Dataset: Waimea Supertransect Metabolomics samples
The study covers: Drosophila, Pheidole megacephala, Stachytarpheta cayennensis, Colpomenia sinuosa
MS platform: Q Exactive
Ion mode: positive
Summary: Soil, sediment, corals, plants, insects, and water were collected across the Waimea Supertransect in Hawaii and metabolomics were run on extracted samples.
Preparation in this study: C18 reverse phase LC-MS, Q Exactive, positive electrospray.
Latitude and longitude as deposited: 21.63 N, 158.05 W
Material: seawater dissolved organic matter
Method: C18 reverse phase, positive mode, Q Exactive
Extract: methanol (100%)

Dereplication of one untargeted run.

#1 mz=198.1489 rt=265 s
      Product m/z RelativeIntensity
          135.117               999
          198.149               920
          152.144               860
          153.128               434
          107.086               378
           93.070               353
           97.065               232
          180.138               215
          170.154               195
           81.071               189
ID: Composition C11H20NO2+; not identified further. (p = 1.00).
Peak assignments: m/z 81.071 C6H9+; m/z 93.070 C7H9+; m/z 97.065 C6H9O+; m/z 107.086 C8H11+ (C3H9NO2 lost); m/z 135.117 C10H15+ (CH5NO2 lost); m/z 152.144 C10H18N+ (CH2O2 lost); m/z 153.128 C10H17O+ (CH3NO lost); m/z 170.154 C10H20NO+ (CO lost); m/z 180.138 C11H18NO+ (H2O lost); m/z 198.149 C11H20NO2+ (precursor)

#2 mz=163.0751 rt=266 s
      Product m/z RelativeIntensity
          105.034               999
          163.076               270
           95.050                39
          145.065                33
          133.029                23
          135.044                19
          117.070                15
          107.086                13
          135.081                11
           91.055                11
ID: Composition C10H11O2+; not identified further. (p = 1.00).
Peak assignments: m/z 105.034 C7H5O+ (C3H6O lost); m/z 163.076 C10H11O2+ (precursor)

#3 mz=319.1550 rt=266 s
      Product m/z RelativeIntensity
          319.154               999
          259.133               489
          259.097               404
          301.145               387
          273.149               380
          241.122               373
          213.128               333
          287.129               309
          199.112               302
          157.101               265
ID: Composition C18H23O5+; not identified further. (p = 0.99).
Peak assignments: m/z 157.101 C12H13+; m/z 199.112 C14H15O+; m/z 213.128 C15H17O+; m/z 241.122 C16H17O2+ (C2H6O3 lost); m/z 259.097 C15H15O4+ (C3H8O lost); m/z 259.133 C16H19O3+ (C2H4O2 lost); m/z 273.149 C17H21O3+ (CH2O2 lost); m/z 287.129 C17H19O4+ (CH4O lost); m/z 301.145 C18H21O4+ (H2O lost); m/z 319.154 C18H23O5+ (precursor)

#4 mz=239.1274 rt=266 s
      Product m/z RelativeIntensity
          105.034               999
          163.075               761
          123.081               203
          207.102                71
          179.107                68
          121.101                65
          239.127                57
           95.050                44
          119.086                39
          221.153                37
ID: C13H19O4+; most likely C13H18O4 as [M+H]+. No structure assigned. (p = 0.88).
Peak assignments: m/z 95.050 C6H7O+; m/z 105.034 C7H5O+; m/z 121.101 C9H13+; m/z 123.081 C8H11O+; m/z 163.075 C10H11O2+ (C3H8O2 lost); m/z 179.107 C11H15O2+ (C2H4O2 lost); m/z 207.102 C12H15O3+ (CH4O lost); m/z 239.127 C13H19O4+ (precursor)

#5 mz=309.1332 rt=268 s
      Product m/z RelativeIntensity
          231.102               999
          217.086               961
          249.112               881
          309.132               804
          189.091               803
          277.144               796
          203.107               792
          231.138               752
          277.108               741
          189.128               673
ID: Unassigned.

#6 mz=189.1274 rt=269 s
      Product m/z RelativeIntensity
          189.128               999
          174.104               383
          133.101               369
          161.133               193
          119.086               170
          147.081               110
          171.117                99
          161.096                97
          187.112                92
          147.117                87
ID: Composition C13H17O+; not identified further. (p = 1.00).
Peak assignments: m/z 119.086 C9H11+ (C4H6O lost); m/z 133.101 C10H13+ (C3H4O lost); m/z 147.081 C10H11O+ (C3H6 lost); m/z 147.117 C11H15+ (C2H2O lost); m/z 161.096 C11H13O+ (C2H4 lost); m/z 161.133 C12H17+ (CO lost); m/z 171.117 C13H15+ (H2O lost); m/z 174.104 C12H14O+•; m/z 189.128 C13H17O+ (precursor)

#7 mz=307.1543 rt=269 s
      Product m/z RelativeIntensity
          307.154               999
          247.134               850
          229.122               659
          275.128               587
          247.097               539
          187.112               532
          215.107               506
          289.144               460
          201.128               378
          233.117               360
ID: Composition C17H23O5+; not identified further. (p = 1.00).
Peak assignments: m/z 187.112 C13H15O+; m/z 201.128 C14H17O+; m/z 215.107 C14H15O2+ (C3H8O3 lost); m/z 229.122 C15H17O2+ (C2H6O3 lost); m/z 247.097 C14H15O4+ (C3H8O lost); m/z 247.134 C15H19O3+ (C2H4O2 lost); m/z 275.128 C16H19O4+ (CH4O lost); m/z 289.144 C17H21O4+ (H2O lost); m/z 307.154 C17H23O5+ (precursor)

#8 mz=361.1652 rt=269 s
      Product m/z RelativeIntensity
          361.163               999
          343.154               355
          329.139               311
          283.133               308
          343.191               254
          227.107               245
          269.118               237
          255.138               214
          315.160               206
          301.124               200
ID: Unknown.

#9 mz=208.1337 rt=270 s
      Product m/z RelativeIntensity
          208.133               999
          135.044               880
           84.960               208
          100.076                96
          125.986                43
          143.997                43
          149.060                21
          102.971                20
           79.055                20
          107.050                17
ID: Composition C12H18NO2+; not identified further. Class: Benzene and substituted derivatives. (p = 1.00).
Peak assignments: m/z 100.076 C5H10NO+; m/z 135.044 C8H7O2+ (C4H11N lost); m/z 208.133 C12H18NO2+ (precursor)

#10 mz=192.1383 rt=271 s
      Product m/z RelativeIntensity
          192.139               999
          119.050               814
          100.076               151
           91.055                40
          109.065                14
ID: C12H17NO, seen as [M+H]+; assigned to DEET, CCN(CC)C(=O)c1cccc(C)c1. (p = 0.94).
Chance of each structure for C12H17NO [M+H]+: DEET, CCN(CC)C(=O)c1cccc(C)c1, p=94%; something else, p=6%
Peak assignments: m/z 91.055 C7H7+ from *c1cccc(C)c1; m/z 100.076 C5H10NO+ from *C(=O)N(CC)CC; m/z 119.050 C8H7O+ from *C(=O)c1cccc(C)c1; m/z 192.139 C12H18NO+ (precursor)

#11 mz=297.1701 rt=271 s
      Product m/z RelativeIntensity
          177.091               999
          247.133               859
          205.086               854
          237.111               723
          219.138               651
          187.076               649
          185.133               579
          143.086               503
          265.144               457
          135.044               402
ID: Composition C16H25O5+; not identified further. (p = 1.00).
Peak assignments: m/z 135.044 C8H7O2+; m/z 143.086 C11H11+; m/z 177.091 C11H13O2+; m/z 185.133 C14H17+; m/z 219.138 C14H19O2+ (C2H6O3 lost); m/z 247.133 C15H19O3+ (CH6O2 lost); m/z 265.144 C15H21O4+ (CH4O lost)

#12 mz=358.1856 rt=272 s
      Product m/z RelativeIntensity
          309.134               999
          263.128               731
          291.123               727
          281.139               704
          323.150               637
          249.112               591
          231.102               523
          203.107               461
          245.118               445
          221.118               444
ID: C17H28NO7+; most likely C17H24O7 as [M+NH4]+. No structure assigned. (p = 0.95).
Peak assignments: m/z 221.118 C13H17O3+; m/z 231.102 C14H15O3+; m/z 245.118 C15H17O3+; m/z 249.112 C14H17O4+; m/z 263.128 C15H19O4+ (C2H9NO3 lost); m/z 281.139 C15H21O5+ (C2H7NO2 lost); m/z 291.123 C16H19O5+ (CH9NO2 lost); m/z 309.134 C16H21O6+ (CH7NO lost); m/z 323.150 C17H23O6+ (H2O + NH3 lost)

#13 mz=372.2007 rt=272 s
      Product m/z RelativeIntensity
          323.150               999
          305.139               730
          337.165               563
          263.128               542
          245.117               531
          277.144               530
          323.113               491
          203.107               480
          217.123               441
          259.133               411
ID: C18H30NO7+; most likely C18H26O7 as [M+NH4]+. No structure assigned. Class: Prenol lipids. (p = 0.98).
Peak assignments: m/z 203.107 C13H15O2+; m/z 245.117 C15H17O3+; m/z 263.128 C15H19O4+; m/z 277.144 C16H21O4+ (C2H9NO3 lost); m/z 305.139 C17H21O5+ (CH9NO2 lost); m/z 323.150 C17H23O6+ (CH7NO lost); m/z 337.165 C18H25O6+ (H2O + NH3 lost)

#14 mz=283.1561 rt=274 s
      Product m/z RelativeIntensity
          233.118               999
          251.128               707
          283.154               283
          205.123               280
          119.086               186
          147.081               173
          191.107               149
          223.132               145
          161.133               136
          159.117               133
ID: C15H23O5+; most likely C15H22O5 as [M+H]+. No structure assigned. (p = 0.91).
Peak assignments: m/z 119.086 C9H11+; m/z 147.081 C10H11O+; m/z 159.117 C12H15+; m/z 161.133 C12H17+; m/z 191.107 C12H15O2+ (C3H8O3 lost); m/z 205.123 C13H17O2+ (C2H6O3 lost); m/z 233.118 C14H17O3+ (CH6O2 lost); m/z 251.128 C14H19O4+ (CH4O lost); m/z 283.154 C15H23O5+ (precursor)

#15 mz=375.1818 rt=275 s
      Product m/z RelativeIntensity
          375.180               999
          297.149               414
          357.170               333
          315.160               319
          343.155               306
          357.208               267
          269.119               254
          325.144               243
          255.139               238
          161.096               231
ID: Composition C21H27O6+; not identified further. (p = 1.00).
Peak assignments: m/z 161.096 C11H13O+; m/z 255.139 C17H19O2+; m/z 269.119 C17H17O3+; m/z 297.149 C19H21O3+ (C2H6O3 lost); m/z 315.160 C19H23O4+ (C2H4O2 lost); m/z 325.144 C20H21O4+ (CH6O2 lost); m/z 343.155 C20H23O5+ (CH4O lost); m/z 357.170 C21H25O5+ (H2O lost); m/z 375.180 C21H27O6+ (precursor)

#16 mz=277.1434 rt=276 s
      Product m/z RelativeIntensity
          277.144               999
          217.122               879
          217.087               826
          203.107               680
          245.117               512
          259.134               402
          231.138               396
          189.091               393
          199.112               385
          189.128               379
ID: Composition C16H21O4+; not identified further. (p = 1.00).
Peak assignments: m/z 189.091 C12H13O2+ (C4H8O2 lost); m/z 189.128 C13H17O+ (C3H4O3 lost); m/z 199.112 C14H15O+ (C2H6O3 lost); m/z 203.107 C13H15O2+ (C3H6O2 lost); m/z 217.087 C13H13O3+ (C3H8O lost); m/z 217.122 C14H17O2+ (C2H4O2 lost); m/z 231.138 C15H19O2+ (CH2O2 lost); m/z 245.117 C15H17O3+ (CH4O lost); m/z 259.134 C16H19O3+ (H2O lost); m/z 277.144 C16H21O4+ (precursor)

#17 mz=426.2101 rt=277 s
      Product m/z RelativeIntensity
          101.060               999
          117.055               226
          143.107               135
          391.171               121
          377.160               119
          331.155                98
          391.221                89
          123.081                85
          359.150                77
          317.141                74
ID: C21H32NO8+; most likely C21H28O8 as [M+NH4]+. No structure assigned. (p = 0.93).
Peak assignments: m/z 101.060 C5H9O2+; m/z 117.055 C5H9O3+; m/z 123.081 C8H11O+; m/z 143.107 C8H15O2+; m/z 317.141 C18H21O5+; m/z 331.155 C19H23O5+ (C2H9NO3 lost); m/z 359.150 C20H23O6+ (CH9NO2 lost); m/z 377.160 C20H25O7+ (CH7NO lost)

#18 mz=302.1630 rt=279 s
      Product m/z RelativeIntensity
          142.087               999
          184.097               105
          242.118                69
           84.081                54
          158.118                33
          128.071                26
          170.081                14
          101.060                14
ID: Unassigned.

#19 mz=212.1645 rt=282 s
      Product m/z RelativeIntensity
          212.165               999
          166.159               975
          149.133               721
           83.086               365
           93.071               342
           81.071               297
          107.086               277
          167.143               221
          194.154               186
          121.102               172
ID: Composition C12H22NO2+; not identified further. (p = 1.00).
Peak assignments: m/z 81.071 C6H9+; m/z 83.086 C6H11+; m/z 93.071 C7H9+; m/z 107.086 C8H11+; m/z 121.102 C9H13+ (C3H9NO2 lost); m/z 149.133 C11H17+ (CH5NO2 lost); m/z 166.159 C11H20N+ (CH2O2 lost); m/z 167.143 C11H19O+ (CH3NO lost); m/z 194.154 C12H20NO+ (H2O lost); m/z 212.165 C12H22NO2+ (precursor)

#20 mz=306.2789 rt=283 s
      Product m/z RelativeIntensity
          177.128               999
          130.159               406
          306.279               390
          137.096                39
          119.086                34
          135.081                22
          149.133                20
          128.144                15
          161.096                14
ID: C20H36NO+; most likely C20H35NO as [M+H]+. No structure assigned. (p = 0.78).
Chance of each structure for C20H35NO [M+H]+: 2-tert-butyl-6-[(dibutylamino)methyl]-4-methylphenol, CCCCN(CCCC)Cc1cc(C)cc(C(C)(C)C)c1O, p=34%; 2-tert-butyl-4-[(dibutylamino)methyl]-6-methylphenol, CCCCN(CCCC)Cc1cc(C)c(O)c(C(C)(C)C)c1, p=4%; something else, p=62%
Peak assignments: m/z 130.159 C8H20N+; m/z 177.128 C12H17O+; m/z 306.279 C20H36NO+ (precursor)

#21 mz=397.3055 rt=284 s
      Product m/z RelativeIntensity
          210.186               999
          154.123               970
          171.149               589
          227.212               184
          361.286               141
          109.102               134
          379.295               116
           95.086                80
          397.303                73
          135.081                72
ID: C22H41N2O4+; most likely C22H40N2O4 as [M+H]+. No structure assigned. (p = 0.83).
Peak assignments: m/z 95.086 C7H11+; m/z 109.102 C8H13+; m/z 135.081 C9H11O+; m/z 154.123 C9H16NO+; m/z 171.149 C9H19N2O+; m/z 210.186 C13H24NO+; m/z 227.212 C13H27N2O+; m/z 361.286 C22H37N2O2+ (2 H2O lost); m/z 397.303 C22H41N2O4+ (precursor)

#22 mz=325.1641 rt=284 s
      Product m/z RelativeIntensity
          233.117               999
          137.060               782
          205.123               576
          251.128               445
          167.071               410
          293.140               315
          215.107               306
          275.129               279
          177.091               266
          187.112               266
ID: C17H25O6+; most likely C17H24O6 as [M+H]+. No structure assigned. (p = 0.85).
Peak assignments: m/z 137.060 C8H9O2+; m/z 167.071 C9H11O3+; m/z 177.091 C11H13O2+; m/z 187.112 C13H15O+; m/z 205.123 C13H17O2+; m/z 215.107 C14H15O2+; m/z 233.117 C14H17O3+ (C3H8O3 lost); m/z 251.128 C14H19O4+ (C3H6O2 lost); m/z 275.129 C16H19O4+ (CH6O2 lost); m/z 293.140 C16H21O5+ (CH4O lost)

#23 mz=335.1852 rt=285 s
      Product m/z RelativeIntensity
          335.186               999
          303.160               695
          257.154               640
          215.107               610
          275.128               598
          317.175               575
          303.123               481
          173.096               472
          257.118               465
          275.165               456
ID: Composition C19H27O5+; not identified further. (p = 1.00).
Peak assignments: m/z 173.096 C12H13O+; m/z 215.107 C14H15O2+; m/z 257.118 C16H17O3+ (C3H10O2 lost); m/z 257.154 C17H21O2+ (C2H6O3 lost); m/z 275.128 C16H19O4+ (C3H8O lost); m/z 275.165 C17H23O3+ (C2H4O2 lost); m/z 303.160 C18H23O4+ (CH4O lost); m/z 317.175 C19H25O4+ (H2O lost); m/z 335.186 C19H27O5+ (precursor)

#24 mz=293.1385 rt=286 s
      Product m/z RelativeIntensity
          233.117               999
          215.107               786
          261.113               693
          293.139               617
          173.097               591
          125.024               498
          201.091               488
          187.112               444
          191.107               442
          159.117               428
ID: Composition C16H21O5+; not identified further. (p = 1.00).
Peak assignments: m/z 125.024 C6H5O3+; m/z 159.117 C12H15+; m/z 173.097 C12H13O+; m/z 187.112 C13H15O+; m/z 191.107 C12H15O2+; m/z 201.091 C13H13O2+ (C3H8O3 lost); m/z 215.107 C14H15O2+ (C2H6O3 lost); m/z 233.117 C14H17O3+ (C2H4O2 lost); m/z 261.113 C15H17O4+ (CH4O lost); m/z 293.139 C16H21O5+ (precursor)

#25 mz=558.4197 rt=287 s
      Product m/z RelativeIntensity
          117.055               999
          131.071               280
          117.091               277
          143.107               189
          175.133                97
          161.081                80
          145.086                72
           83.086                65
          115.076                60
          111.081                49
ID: C27H60NO10+; most likely C27H56O10 as [M+NH4]+. No structure assigned. Class: Organooxygen compounds. (p = 0.91).
Chance of each structure for C27H56O10 [M+NH4]+: PPG (9), CC(O)COC(C)COC(C)COC(C)COC(C)COC(C)COC(C)COC(C)COC(C)CO, p=18%; something else, p=82%
Peak assignments: m/z 83.086 C6H11+; m/z 111.081 C7H11O+; m/z 115.076 C6H11O2+; m/z 117.055 C5H9O3+; m/z 117.091 C6H13O2+; m/z 131.071 C6H11O3+; m/z 143.107 C8H15O2+; m/z 145.086 C7H13O3+; m/z 161.081 C7H13O4+; m/z 175.133 C9H19O3+

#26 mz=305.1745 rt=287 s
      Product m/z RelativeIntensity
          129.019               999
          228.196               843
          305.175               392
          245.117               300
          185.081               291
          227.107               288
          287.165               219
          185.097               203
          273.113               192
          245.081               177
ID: Composition C18H25O4+; not identified further. (p = 0.97).
Chance of each structure: C=C1C(=O)OC2C=C(C)C=CC3OC3(C)CC(OC(C)C)C12 as [M+H]+, p=14%; C=C1C(=O)OC2C=C(C)C=CC3OC3(C)CC(OCCC)C12 as [M+H]+, p=8%; C=C1C(=O)OC2C1CCC(C)C1(O)C(OCCC)CC(=O)C21C as [M+H-H2O]+, p=4%; something else, p=74%
Peak assignments: m/z 129.019 C5H5O4+; m/z 185.081 C9H13O4+; m/z 185.097 C13H13O+; m/z 227.107 C15H15O2+ (C3H10O2 lost); m/z 245.117 C15H17O3+ (C3H8O lost); m/z 287.165 C18H23O3+ (H2O lost); m/z 305.175 C18H25O4+ (precursor)

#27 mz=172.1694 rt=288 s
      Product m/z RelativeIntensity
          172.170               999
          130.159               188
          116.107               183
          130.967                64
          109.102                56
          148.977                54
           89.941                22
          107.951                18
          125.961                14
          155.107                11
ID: C10H22NO+; most likely C10H21NO as [M+H]+. No structure assigned. (p = 0.94).
Chance of each structure for C10H21NO [M+H]+: N,N-Dibutylacetamide, CCCCN(CCCC)C(C)=O, p=17%; something else, p=83%
Peak assignments: m/z 109.102 C8H13+ (C2H9NO lost); m/z 116.107 C6H14NO+ (C4H8 lost); m/z 130.159 C8H20N+ (C2H2O lost); m/z 172.170 C10H22NO+ (precursor)

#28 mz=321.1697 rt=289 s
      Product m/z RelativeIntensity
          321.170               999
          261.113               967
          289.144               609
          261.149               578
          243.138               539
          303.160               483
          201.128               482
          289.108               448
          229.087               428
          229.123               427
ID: Composition C18H25O5+; not identified further. (p = 0.99).
Peak assignments: m/z 201.128 C14H17O+; m/z 229.123 C15H17O2+ (C3H8O3 lost); m/z 243.138 C16H19O2+ (C2H6O3 lost); m/z 261.113 C15H17O4+ (C3H8O lost); m/z 261.149 C16H21O3+ (C2H4O2 lost); m/z 289.144 C17H21O4+ (CH4O lost); m/z 303.160 C18H23O4+ (H2O lost); m/z 321.170 C18H25O5+ (precursor)

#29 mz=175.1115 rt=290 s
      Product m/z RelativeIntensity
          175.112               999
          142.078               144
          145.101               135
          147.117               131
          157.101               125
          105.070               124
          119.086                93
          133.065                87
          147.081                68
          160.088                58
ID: Composition C12H15O+; not identified further. (p = 1.00).
Peak assignments: m/z 105.070 C8H9+ (C4H6O lost); m/z 119.086 C9H11+ (C3H4O lost); m/z 133.065 C9H9O+ (C3H6 lost); m/z 142.078 C11H10+•; m/z 145.101 C11H13+ (CH2O lost); m/z 147.081 C10H11O+ (C2H4 lost); m/z 147.117 C11H15+ (CO lost); m/z 157.101 C12H13+ (H2O lost); m/z 160.088 C11H12O+•; m/z 175.112 C12H15O+ (precursor)

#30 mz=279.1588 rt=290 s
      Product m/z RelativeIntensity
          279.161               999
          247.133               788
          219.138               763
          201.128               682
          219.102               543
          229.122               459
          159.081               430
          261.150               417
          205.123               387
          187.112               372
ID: Composition C16H23O4+; not identified further. (p = 1.00).
Peak assignments: m/z 159.081 C11H11O+; m/z 187.112 C13H15O+ (C3H8O3 lost); m/z 201.128 C14H17O+ (C2H6O3 lost); m/z 205.123 C13H17O2+ (C3H6O2 lost); m/z 219.102 C13H15O3+ (C3H8O lost); m/z 219.138 C14H19O2+ (C2H4O2 lost); m/z 229.122 C15H17O2+ (CH6O2 lost); m/z 247.133 C15H19O3+ (CH4O lost); m/z 261.150 C16H21O3+ (H2O lost); m/z 279.161 C16H23O4+ (precursor)

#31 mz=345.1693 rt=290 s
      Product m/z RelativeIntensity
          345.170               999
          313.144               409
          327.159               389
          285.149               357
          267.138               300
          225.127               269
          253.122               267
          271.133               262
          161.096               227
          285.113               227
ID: Composition C20H25O5+; not identified further. (p = 1.00).
Peak assignments: m/z 161.096 C11H13O+; m/z 253.122 C17H17O2+ (C3H8O3 lost); m/z 267.138 C18H19O2+ (C2H6O3 lost); m/z 271.133 C17H19O3+ (C3H6O2 lost); m/z 285.113 C17H17O4+ (C3H8O lost); m/z 285.149 C18H21O3+ (C2H4O2 lost); m/z 313.144 C19H21O4+ (CH4O lost); m/z 327.159 C20H23O4+ (H2O lost); m/z 345.170 C20H25O5+ (precursor)

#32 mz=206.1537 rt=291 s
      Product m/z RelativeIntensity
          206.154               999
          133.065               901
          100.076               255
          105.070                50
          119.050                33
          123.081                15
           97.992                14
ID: C13H20NO+; most likely C13H19NO as [M+H]+. No structure assigned. Class: Benzene and substituted derivatives. (p = 0.99).
Peak assignments: m/z 100.076 C5H10NO+; m/z 105.070 C8H9+; m/z 133.065 C9H9O+ (C4H11N lost); m/z 206.154 C13H20NO+ (precursor)

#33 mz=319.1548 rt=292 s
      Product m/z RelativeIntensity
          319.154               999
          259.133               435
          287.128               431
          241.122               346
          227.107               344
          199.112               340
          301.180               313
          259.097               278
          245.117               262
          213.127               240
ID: Composition C18H23O5+; not identified further. (p = 0.98).
Peak assignments: m/z 199.112 C14H15O+; m/z 227.107 C15H15O2+ (C3H8O3 lost); m/z 245.117 C15H17O3+ (C3H6O2 lost); m/z 259.097 C15H15O4+ (C3H8O lost); m/z 259.133 C16H19O3+ (C2H4O2 lost); m/z 287.128 C17H19O4+ (CH4O lost); m/z 319.154 C18H23O5+ (precursor)

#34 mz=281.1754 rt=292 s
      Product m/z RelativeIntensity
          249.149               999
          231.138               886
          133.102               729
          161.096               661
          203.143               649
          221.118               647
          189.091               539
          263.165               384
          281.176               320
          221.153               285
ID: Composition C16H25O4+; not identified further. (p = 1.00).
Peak assignments: m/z 133.102 C10H13+; m/z 161.096 C11H13O+; m/z 203.143 C14H19O+ (C2H6O3 lost); m/z 221.118 C13H17O3+ (C3H8O lost); m/z 231.138 C15H19O2+ (CH6O2 lost); m/z 249.149 C15H21O3+ (CH4O lost); m/z 263.165 C16H23O3+ (H2O lost); m/z 281.176 C16H25O4+ (precursor)

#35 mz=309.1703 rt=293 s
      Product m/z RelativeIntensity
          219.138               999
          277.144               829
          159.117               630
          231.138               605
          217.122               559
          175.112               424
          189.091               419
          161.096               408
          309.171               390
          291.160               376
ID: Composition C17H25O5+; not identified further. (p = 1.00).
Peak assignments: m/z 159.117 C12H15+; m/z 161.096 C11H13O+; m/z 175.112 C12H15O+; m/z 189.091 C12H13O2+; m/z 217.122 C14H17O2+ (C3H8O3 lost); m/z 219.138 C14H19O2+ (C3H6O3 lost); m/z 231.138 C15H19O2+ (C2H6O3 lost); m/z 277.144 C16H21O4+ (CH4O lost); m/z 291.160 C17H23O4+ (H2O lost); m/z 309.171 C17H25O5+ (precursor)

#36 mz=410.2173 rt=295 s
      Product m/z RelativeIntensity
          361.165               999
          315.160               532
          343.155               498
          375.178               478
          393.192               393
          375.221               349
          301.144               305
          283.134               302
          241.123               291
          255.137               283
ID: C21H32NO7+; most likely C21H28O7 as [M+NH4]+. No structure assigned. (p = 0.96).
Peak assignments: m/z 283.134 C18H19O3+; m/z 301.144 C18H21O4+; m/z 315.160 C19H23O4+ (C2H9NO3 lost); m/z 343.155 C20H23O5+ (CH9NO2 lost); m/z 361.165 C20H25O6+ (CH7NO lost); m/z 393.192 C21H29O7+ (NH3 lost)

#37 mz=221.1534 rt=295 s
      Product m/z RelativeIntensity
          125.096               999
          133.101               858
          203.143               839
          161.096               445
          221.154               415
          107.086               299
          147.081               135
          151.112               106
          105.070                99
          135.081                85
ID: Composition C14H21O2+; not identified further. (p = 1.00) Possibly an in-source product of 34.
Peak assignments: m/z 105.070 C8H9+; m/z 107.086 C8H11+; m/z 125.096 C8H13O+ (C6H8O lost); m/z 133.101 C10H13+ (C4H8O2 lost); m/z 135.081 C9H11O+ (C5H10O lost); m/z 147.081 C10H11O+ (C4H10O lost); m/z 151.112 C10H15O+ (C4H6O lost); m/z 161.096 C11H13O+ (C3H8O lost); m/z 203.143 C14H19O+ (H2O lost); m/z 221.154 C14H21O2+ (precursor)

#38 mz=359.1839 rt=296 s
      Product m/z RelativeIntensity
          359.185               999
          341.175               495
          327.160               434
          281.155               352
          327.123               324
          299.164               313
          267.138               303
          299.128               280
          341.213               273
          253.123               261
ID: Composition C21H27O5+; not identified further. (p = 0.99).
Peak assignments: m/z 253.123 C17H17O2+; m/z 267.138 C18H19O2+ (C3H8O3 lost); m/z 281.155 C19H21O2+ (C2H6O3 lost); m/z 299.128 C18H19O4+ (C3H8O lost); m/z 299.164 C19H23O3+ (C2H4O2 lost); m/z 327.160 C20H23O4+ (CH4O lost); m/z 341.175 C21H25O4+ (H2O lost); m/z 359.185 C21H27O5+ (precursor)
